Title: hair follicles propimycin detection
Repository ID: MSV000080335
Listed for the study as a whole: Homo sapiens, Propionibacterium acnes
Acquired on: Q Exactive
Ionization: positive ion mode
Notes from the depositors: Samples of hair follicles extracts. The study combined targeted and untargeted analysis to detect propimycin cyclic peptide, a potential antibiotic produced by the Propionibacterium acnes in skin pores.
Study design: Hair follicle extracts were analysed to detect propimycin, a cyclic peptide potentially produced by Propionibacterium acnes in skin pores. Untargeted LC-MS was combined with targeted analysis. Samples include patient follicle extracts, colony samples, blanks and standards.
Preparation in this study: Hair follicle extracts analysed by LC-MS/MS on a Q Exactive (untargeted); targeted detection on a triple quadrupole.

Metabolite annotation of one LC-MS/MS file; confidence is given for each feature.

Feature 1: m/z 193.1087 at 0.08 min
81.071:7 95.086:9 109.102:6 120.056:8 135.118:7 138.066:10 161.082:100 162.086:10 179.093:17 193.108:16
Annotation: Main product ions: 179.093 C8H11N4O+, 161.082 C8H9N4+. Ion formula C9H13N4O+; adduct and structure open. Confidence 0.92.

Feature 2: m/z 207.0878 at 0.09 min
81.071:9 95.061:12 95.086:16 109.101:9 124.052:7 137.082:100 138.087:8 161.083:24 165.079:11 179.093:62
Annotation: Peaks explained: 179.093 C8H11N4O+, 161.083 C8H9N4+, 137.082 C6H9N4+, 95.086 C7H11+. Ion formula C9H11N4O2+; adduct and structure open. Confidence 0.99.

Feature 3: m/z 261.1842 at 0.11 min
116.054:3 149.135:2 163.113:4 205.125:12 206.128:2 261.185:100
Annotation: No confident match or formula.

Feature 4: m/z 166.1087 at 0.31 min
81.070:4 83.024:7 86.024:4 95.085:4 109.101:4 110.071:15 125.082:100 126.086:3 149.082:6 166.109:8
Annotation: Fragment formulas: 149.082 C7H9N4+, 125.082 C5H9N4+, 110.071 C5H8N3+. Ion formula C7H12N5+; adduct and structure open. Confidence 0.99.

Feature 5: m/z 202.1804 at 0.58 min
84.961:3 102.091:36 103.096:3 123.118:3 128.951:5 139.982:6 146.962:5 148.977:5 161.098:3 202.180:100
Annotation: Ion formula C11H24NO2+; adduct and structure open. Confidence 1.00.

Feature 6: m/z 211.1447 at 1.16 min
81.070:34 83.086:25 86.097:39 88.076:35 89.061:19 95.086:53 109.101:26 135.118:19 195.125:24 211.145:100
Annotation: Assigned ions: 95.086 C7H11+, 88.076 C4H10NO+, 86.097 C5H12N+, 81.070 C6H9+. Ion formula C11H19N2O2+; adduct and structure open. Confidence 0.99.

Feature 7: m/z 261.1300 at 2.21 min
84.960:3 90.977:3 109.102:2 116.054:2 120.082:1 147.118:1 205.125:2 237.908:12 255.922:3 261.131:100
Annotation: Unassigned.

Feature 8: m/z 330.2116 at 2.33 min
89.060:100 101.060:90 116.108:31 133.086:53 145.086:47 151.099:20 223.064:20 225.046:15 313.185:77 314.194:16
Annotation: Main product ions: 101.060 C5H9O2+, 89.060 C4H9O2+. C13H32NO8+; most likely C13H28O8 as [M+NH4]+. No structure assigned. Confidence 0.96.
Structure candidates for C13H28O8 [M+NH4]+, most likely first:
- 0.15 OCCOCCOCCOCC(O)COCCOCCO (in silico)
- 0.04 pentaerythritol ethoxylate (3/4 EO/OH), OCCOCC(COCCO)(COCCO)COCCO
- 0.81 not listed

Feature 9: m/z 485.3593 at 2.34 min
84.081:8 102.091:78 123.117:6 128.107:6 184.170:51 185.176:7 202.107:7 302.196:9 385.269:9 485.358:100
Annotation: Main product ions: 385.269 C20H37N2O5+, 302.196 C15H28NO5+, 202.107 C9H16NO4+, 184.170 C11H22NO+, 102.091 C5H12NO+, 84.081 C5H10N+. C26H49N2O6+; most likely C26H48N2O6 as [M+H]+. No structure assigned. Class: Piperidines. Confidence 0.98.
Structure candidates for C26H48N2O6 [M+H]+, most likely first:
- 0.49 CC1(C)CC(OC(=O)CCC(=O)OC2CC(C)(C)N(CCO)C(C)(C)C2)CC(C)(C)N1CCO
- 0.05 CCON1C(C)(C)CC(OC(=O)CCC(=O)OC2CC(C)(C)N(OCC)C(C)(C)C2)CC1(C)C
- 0.46 not listed

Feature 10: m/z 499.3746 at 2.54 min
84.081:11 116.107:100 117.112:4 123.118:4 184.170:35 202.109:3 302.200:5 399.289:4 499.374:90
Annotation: Assigned ions: 184.170 C11H22NO+, 116.107 C6H14NO+. C27H51N2O6+; most likely C27H50N2O6 as [M+H]+. No structure assigned. Confidence 0.93.

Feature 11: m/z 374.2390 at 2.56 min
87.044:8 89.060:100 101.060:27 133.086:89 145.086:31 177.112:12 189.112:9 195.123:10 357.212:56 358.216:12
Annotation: Fragment formulas: 357.212 C15H33O9+, 177.112 C8H17O4+, 145.086 C7H13O3+, 133.086 C6H13O3+, 101.060 C5H9O2+, 89.060 C4H9O2+. C15H36NO9+; most likely C15H32O9 as [M+NH4]+. No structure assigned. Class: Glycerolipids. Confidence 1.00.
Structure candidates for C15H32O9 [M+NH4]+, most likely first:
- 0.10 1,3-bis[2-[2-(2-hydroxyethoxy)ethoxy]ethoxy]propan-2-ol, OCCOCCOCCOCC(O)COCCOCCOCCO
- 0.05 OCCOCCOCCOCCOCC(O)COCCOCCO (in silico)
- 0.85 not listed

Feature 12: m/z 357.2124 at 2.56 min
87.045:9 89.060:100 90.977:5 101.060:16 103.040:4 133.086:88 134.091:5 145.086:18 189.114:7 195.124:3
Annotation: Assigned ions: 145.086 C7H13O3+, 133.086 C6H13O3+, 89.060 C4H9O2+. C15H33O9+; most likely C15H32O9 as [M+H]+. No structure assigned. Class: Glycerolipids. Confidence 0.98.
Structure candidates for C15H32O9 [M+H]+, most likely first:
- 0.10 1,3-bis[2-[2-(2-hydroxyethoxy)ethoxy]ethoxy]propan-2-ol, OCCOCCOCCOCC(O)COCCOCCOCCO
- 0.07 OCCOCCOCCOCCOCC(O)COCCOCCO (in silico)
- 0.83 not listed

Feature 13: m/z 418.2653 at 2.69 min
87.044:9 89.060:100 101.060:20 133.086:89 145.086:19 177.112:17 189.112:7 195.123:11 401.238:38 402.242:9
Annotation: Peaks explained: 133.086 C6H13O3+, 89.060 C4H9O2+. C17H40NO10+; most likely C17H36O10 as [M+NH4]+. No structure assigned. Class: Glycerolipids. Confidence 1.00.
Structure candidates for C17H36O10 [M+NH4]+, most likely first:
- 0.08 OCCOCCOCCOCCOCCOCC(O)COCCOCCO (in silico)
- 0.07 OCCOCCOCCOCCOCC(O)COCCOCCOCCO (in silico)
- 0.85 not listed

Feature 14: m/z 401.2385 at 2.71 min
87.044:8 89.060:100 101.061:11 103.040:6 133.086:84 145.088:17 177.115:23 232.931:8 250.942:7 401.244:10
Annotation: Fragments: 133.086 C6H13O3+, 89.060 C4H9O2+. C17H37O10+; most likely C17H36O10 as [M+H]+. No structure assigned. Confidence 0.96.
Structure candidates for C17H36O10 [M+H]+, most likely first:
- 0.08 OCCOCCOCCOCCOCC(O)COCCOCCOCCO (in silico)
- 0.03 OCCOCCOCCOCCOCC(CO)OCCOCCOCCO (in silico)
- 0.89 not listed

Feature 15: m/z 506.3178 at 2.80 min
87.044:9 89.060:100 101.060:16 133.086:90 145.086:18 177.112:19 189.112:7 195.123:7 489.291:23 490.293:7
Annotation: Peaks explained: 489.291 C21H45O12+, 133.086 C6H13O3+, 89.060 C4H9O2+. Level 3: related to the [M+NH4]+ ion of dodecaethylene glycol, OCCOCCOCCOCCOCCOCCOCCOCCOCCOCCOCCOCCO, with -C3H6O (-58.0419 Da). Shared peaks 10, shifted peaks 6. So [M+NH4]+ of C21H44O12. The link is tentative.

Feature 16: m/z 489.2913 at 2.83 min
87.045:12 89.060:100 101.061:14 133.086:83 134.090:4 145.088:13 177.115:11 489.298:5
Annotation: Ion formula C21H45O12+; adduct and structure open. This ion alone may not settle the call. Confidence 0.96.

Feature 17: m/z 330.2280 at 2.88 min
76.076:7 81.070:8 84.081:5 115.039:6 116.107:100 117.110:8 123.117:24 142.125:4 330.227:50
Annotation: Main product ions: 123.117 C9H15+, 116.107 C6H14NO+, 115.039 C5H7O3+, 84.081 C5H10N+, 81.070 C6H9+, 76.076 C3H10NO+. C17H32NO5+; most likely C17H31NO5 as [M+H]+. No structure assigned. Class: Fatty Acyls. Confidence 0.96.
Structure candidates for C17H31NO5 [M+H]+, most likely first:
- 0.09 COCCN1C(C)(C)CC(OC(=O)CCCC(=O)O)CC1(C)C (in silico)
- 0.06 COCCN1C(C)(C)CC(OC(=O)CCC(=O)OC)CC1(C)C (in silico)
- 0.85 not listed

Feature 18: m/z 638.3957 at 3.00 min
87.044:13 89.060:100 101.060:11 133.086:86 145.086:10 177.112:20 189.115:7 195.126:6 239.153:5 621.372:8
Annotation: Assigned ions: 177.112 C8H17O4+, 133.086 C6H13O3+, 89.060 C4H9O2+, 87.044 C4H7O2+. Level 3: related to the [M+NH4]+ ion of HO-PEG13-OH, OCCOCCOCCOCCOCCOCCOCCOCCOCCOCCOCCOCCOCCO, with +CH2O (+30.0106 Da). (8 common, 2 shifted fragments) Ion C27H60NO15+, neutral C27H56O15. Treat the relationship as a lead only.

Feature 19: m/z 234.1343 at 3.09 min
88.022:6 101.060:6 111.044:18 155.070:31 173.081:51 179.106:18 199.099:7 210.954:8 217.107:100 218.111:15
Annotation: C10H20NO5+; most likely C10H16O5 as [M+NH4]+. No structure assigned. Class: Carboxylic acids and derivatives. Confidence 0.93.
Structure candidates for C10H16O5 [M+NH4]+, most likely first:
- 0.27 Lactone G (AA-DEG), O=C1CCCCC(=O)OCCOCCO1
- 0.04 1,2,7-trioxacyclotridecane-8,13-dione, O=C1CCCCC(=O)OOCCCCO1
- 0.69 not listed

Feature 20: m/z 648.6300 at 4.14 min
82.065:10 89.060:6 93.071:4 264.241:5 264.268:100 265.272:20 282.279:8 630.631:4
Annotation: Main product ions: 282.279 C18H36NO+, 264.268 C18H34N+, 82.065 C5H8N+. Cer 18:1;O2/24:1, C42H81NO3, [M+H]+; ceramide by its class-specific fragments.

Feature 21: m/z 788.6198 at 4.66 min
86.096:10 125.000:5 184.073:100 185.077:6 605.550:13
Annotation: Fragment formulas: 605.550 C39H73O4+, 184.073 C5H15NO4P+, 125.000 C2H6O4P+, 86.096 C5H12N+. Lipid: PC 36:1 (C44H86NO8P, [M+H]+).

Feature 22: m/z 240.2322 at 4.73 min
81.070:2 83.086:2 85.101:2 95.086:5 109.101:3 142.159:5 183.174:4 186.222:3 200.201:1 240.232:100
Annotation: Fragments: 183.174 C12H23O+, 142.159 C9H20N+, 95.086 C7H11+. Ion formula C15H30NO+; adduct and structure open. Confidence 0.97.

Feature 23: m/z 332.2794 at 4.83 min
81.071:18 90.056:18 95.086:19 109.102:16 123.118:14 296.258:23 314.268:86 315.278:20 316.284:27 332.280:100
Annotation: Peaks explained: 314.268 C18H36NO3+, 296.258 C18H34NO2+. C18H38NO4+; most likely C18H37NO4 as [M+H]+. No structure assigned. Confidence 0.72.

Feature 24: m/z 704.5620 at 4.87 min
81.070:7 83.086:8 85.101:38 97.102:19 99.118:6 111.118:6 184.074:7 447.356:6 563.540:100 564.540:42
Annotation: Fragments: 563.540 C37H71O3+, 85.101 C6H13+, 83.086 C6H11+. Ion formula C39H79NO7P+; adduct and structure open. Class: Glycerophospholipids. Confidence 0.97.

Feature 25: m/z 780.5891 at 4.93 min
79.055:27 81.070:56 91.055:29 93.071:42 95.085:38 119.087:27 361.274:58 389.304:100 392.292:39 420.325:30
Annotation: Fragments: 392.292 C20H43NO4P+, 389.304 C25H41O3+, 361.274 C23H37O3+, 95.085 C7H11+, 93.071 C7H9+, 81.070 C6H9+. Ion formula C45H83NO7P+; adduct and structure open. Class: Glycerophospholipids. Confidence 0.99.

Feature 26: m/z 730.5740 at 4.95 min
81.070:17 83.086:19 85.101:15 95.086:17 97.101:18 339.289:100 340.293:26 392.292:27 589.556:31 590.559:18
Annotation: Fragment formulas: 589.556 C39H73O3+, 339.289 C21H39O3+. Ion formula C41H81NO7P+; adduct and structure open. Class: Glycerophospholipids. Confidence 0.99.

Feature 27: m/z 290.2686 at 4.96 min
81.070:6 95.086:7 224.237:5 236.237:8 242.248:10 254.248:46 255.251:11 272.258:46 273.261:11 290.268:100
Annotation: Assigned ions: 272.258 C16H34NO2+, 254.248 C16H32NO+, 242.248 C15H32NO+. C16H36NO3+; most likely C16H35NO3 as [M+H]+. No structure assigned. Confidence 0.82.

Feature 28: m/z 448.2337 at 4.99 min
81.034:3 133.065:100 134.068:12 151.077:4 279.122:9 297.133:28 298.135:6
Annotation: Fragments: 297.133 C15H21O6+, 279.122 C15H19O5+, 133.065 C9H9O+. C24H34NO7+; most likely C24H30O7 as [M+NH4]+. No structure assigned. Class: Benzene and substituted derivatives. Confidence 0.91.

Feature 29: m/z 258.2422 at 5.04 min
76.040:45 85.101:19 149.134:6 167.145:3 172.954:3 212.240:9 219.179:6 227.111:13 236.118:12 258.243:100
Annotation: Fragment formulas: 85.101 C6H13+, 76.040 C2H6NO2+. C15H32NO2+; most likely C15H31NO2 as [M+H]+. No structure assigned. Confidence 0.99.

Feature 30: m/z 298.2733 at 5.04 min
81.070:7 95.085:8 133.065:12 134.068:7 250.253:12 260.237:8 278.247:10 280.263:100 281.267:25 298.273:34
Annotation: Fragments: 280.263 C18H34NO+, 250.253 C17H32N+, 95.085 C7H11+, 81.070 C6H9+. Ion formula C18H36NO2+; adduct and structure open. Confidence 1.00.
